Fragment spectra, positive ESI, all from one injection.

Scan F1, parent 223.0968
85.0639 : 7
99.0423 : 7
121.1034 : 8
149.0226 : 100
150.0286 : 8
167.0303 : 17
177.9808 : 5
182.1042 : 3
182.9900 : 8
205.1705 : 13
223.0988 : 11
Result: Ion C12H15O4+, likely [M+H]+ of C12H14O4; structure open. RT = 250 s.
Peak assignments: 85.0639: C5H9O+ loss of C7H6O3 | 149.0226: C8H5O3+ loss of C4H10O | 223.0988: C12H15O4+ (precursor)
Possible structures for C12H14O4 [M+H]+ (probability): Diethyl phthalate, CCOC(=O)c1ccccc1C(=O)OCC, p=26% | something else, p=74%

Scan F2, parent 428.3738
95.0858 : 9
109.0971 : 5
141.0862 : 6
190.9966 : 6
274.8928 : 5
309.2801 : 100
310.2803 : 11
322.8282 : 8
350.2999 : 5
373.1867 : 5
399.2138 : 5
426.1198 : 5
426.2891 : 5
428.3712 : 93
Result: Ion formula C25H50NO4+; adduct and structure open. RT = 360 s.
Peak assignments: 95.0858: C7H11+ | 309.2801: C20H37O2+ loss of C5H13NO2 | 428.3712: C25H50NO4+ (precursor)

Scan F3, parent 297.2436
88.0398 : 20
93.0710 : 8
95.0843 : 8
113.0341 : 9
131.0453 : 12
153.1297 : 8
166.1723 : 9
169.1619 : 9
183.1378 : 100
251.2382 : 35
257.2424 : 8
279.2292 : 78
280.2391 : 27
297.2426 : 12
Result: Ion formula C18H33O3+; adduct and structure open. RT = 380 s.
Peak assignments: 183.1378: C11H19O2+ loss of C7H14O | 251.2382: C17H31O+ loss of CH2O2 | 297.2426: C18H33O3+ (precursor)

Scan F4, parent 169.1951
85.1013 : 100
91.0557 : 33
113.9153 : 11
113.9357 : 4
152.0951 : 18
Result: Ion formula C12H25+; adduct and structure open. RT = 391 s.
Peak assignments: 85.1013: C6H13+ loss of C6H12

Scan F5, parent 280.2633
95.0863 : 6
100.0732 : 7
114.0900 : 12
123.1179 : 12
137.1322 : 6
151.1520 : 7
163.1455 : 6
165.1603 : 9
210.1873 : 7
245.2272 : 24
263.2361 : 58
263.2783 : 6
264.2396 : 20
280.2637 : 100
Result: Ion formula C18H34NO+; adduct and structure open. RT = 407 s.
Peak assignments: 95.0863: C7H11+ loss of C11H23NO | 123.1179: C9H15+ loss of C9H19NO | 137.1322: C10H17+ loss of C8H17NO | 245.2272: C18H29+ loss of H2O + NH3 | 263.2361: C18H31O+ loss of NH3 | 280.2637: C18H34NO+ (precursor)

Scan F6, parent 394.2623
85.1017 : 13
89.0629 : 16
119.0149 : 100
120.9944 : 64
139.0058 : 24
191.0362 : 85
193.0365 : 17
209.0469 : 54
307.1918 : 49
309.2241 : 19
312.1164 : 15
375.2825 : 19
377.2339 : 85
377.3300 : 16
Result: Best ion formula, uncertain: C19H40NO5S+. This ion alone may not settle the call. RT = 411 s.
Peak assignments: 85.1017: C6H13+ | 119.0149: C4H7O2S+ | 120.9944: C3H5O3S+ | 139.0058: C3H7O4S+ | 209.0469: C7H13O5S+ loss of C12H27N | 307.1918: C15H31O4S+ loss of C4H9NO | 377.2339: C19H37O5S+ loss of NH3

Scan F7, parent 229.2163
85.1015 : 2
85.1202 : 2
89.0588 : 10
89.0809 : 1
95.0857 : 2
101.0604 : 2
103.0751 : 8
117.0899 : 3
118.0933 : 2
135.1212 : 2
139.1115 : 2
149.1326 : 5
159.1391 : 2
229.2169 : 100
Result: Ion C14H29O2+, likely [M+H]+ of C14H28O2; structure open. Class: Fatty Acyls. RT = 413 s.
Peak assignments: 85.1015: C6H13+ loss of C8H16O2 | 95.0857: C7H11+ loss of C7H18O2 | 101.0604: C5H9O2+ loss of C9H20 | 103.0751: C5H11O2+ loss of C9H18 | 117.0899: C6H13O2+ loss of C8H16 | 149.1326: C11H17+ loss of C3H12O2 | 229.2169: C14H29O2+ (precursor)
Possible structures for C14H28O2 [M+H]+ (probability): Ethyl dodecanoate, CCCCCCCCCCCC(=O)OCC, p=39% | Dodecyl acetate, CCCCCCCCCCCCOC(C)=O, p=12% | Methyl tridecanoate, CCCCCCCCCCCCC(=O)OC, p=10% | Decyl butyrate, CCCCCCCCCCOC(=O)CCC, p=7% | something else, p=32%

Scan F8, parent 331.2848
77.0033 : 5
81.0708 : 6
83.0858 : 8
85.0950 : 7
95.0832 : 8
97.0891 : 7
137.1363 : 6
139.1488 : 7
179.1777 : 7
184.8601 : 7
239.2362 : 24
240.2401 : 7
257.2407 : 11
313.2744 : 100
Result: Ion C19H39O4+, likely [M+H]+ of C19H38O4; structure open. RT = 430 s.
Peak assignments: 81.0708: C6H9+ | 83.0858: C6H11+ | 139.1488: C10H19+ loss of C9H20O4 | 239.2362: C16H31O+ loss of C3H8O3 | 313.2744: C19H37O3+ loss of H2O

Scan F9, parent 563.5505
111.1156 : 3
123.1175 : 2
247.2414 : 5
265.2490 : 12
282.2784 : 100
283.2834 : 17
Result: Ion formula C36H71N2O2+; adduct and structure open. RT = 431 s.
Peak assignments: 247.2414: C18H31+ | 282.2784: C18H36NO+

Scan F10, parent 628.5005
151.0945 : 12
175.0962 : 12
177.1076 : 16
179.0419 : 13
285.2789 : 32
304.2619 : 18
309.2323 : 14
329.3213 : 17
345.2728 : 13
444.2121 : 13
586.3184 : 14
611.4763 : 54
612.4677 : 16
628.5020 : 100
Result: Formula only (level 4): C36H67N3O4, [M+Na]+. RT = 435 s.
Peak assignments: 175.0962: C8H15O4+ | 179.0419: C6H8N2NaO3+ | 285.2789: C18H37O2+ | 309.2323: C21H29N2+ | 329.3213: C24H41+ | 345.2728: C18H37N2O4+ | 611.4763: C36H64N2NaO4+ loss of NH3 | 612.4677: C35H63N3NaO4+ loss of CH4 | 628.5020: C36H67N3NaO4+ (precursor)

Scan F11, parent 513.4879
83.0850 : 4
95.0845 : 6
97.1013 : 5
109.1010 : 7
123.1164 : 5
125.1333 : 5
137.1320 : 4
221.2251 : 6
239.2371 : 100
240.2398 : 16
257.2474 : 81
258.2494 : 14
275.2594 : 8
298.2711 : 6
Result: Ion formula C32H65O4+; adduct and structure open. Class: Fatty Acyls. RT = 452 s.
Peak assignments: 83.0850: C6H11+ | 95.0845: C7H11+ | 97.1013: C7H13+ | 109.1010: C8H13+ | 123.1164: C9H15+ | 125.1333: C9H17+ | 221.2251: C16H29+ | 239.2371: C16H31O+ | 257.2474: C16H33O2+ | 275.2594: C16H35O3+

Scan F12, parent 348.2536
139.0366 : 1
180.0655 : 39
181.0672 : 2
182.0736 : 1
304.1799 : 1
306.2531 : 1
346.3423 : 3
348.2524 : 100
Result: Ion formula C21H34NO3+; adduct and structure open. RT = 460 s.
Peak assignments: 180.0655: C9H10NO3+ loss of C12H24 | 348.2524: C21H34NO3+ (precursor)

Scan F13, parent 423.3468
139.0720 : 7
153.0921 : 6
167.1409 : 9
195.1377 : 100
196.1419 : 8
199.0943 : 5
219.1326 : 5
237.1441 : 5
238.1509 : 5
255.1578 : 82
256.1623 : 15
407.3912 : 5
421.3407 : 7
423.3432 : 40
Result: Ion formula C26H47O4+; adduct and structure open. This ion alone may not settle the call. RT = 501 s.
Peak assignments: 195.1377: C12H19O2+ | 255.1578: C14H23O4+ loss of C12H24 | 423.3432: C26H47O4+ (precursor)

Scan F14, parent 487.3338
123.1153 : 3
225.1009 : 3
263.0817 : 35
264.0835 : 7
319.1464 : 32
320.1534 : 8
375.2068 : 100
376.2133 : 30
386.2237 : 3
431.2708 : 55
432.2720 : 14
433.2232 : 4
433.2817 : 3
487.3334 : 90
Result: Ion C30H48O3P+, likely [M+H]+ of C30H47O3P; structure open. Class: Benzene and substituted derivatives. RT = 504 s.
Peak assignments: 263.0817: C14H16O3P+ | 319.1464: C18H24O3P+ loss of C12H24 | 375.2068: C22H32O3P+ loss of C8H16 | 376.2133: C22H33O3P+• | 431.2708: C26H40O3P+ loss of C4H8 | 487.3334: C30H48O3P+ (precursor)
Possible structures for C30H47O3P [M+H]+ (probability): CCP(=O)(Oc1ccc(C(C)(C)C)cc1C(C)(C)C)Oc1ccc(C(C)(C)C)cc1C(C)(C)C (in silico), p=8% | bis(2,4-ditert-butyl-6-methylphenyl) hydrogen phosphite, Cc1cc(C(C)(C)C)cc(C(C)(C)C)c1OP(O)Oc1c(C)cc(C(C)(C)C)cc1C(C)(C)C, p=6% | bis(2,4-ditert-butylphenyl) ethyl phosphite, CCOP(Oc1ccc(C(C)(C)C)cc1C(C)(C)C)Oc1ccc(C(C)(C)C)cc1C(C)(C)C, p=4% | bis(2,6-ditert-butyl-4-methylphenyl) hydrogen phosphite, Cc1cc(C(C)(C)C)c(OP(O)Oc2c(C(C)(C)C)cc(C)cc2C(C)(C)C)c(C(C)(C)C)c1, p=4% | something else, p=78%

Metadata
Source: Homo sapiens
Mass spectrometer: maXis
Material: saliva
Extract: methanol-water (4:1)
Dentition stage: Mixed
Method: C18 reverse phase, ESI positive, maXis
Clinical group: severe dental caries
Dataset: Children Saliva
Repository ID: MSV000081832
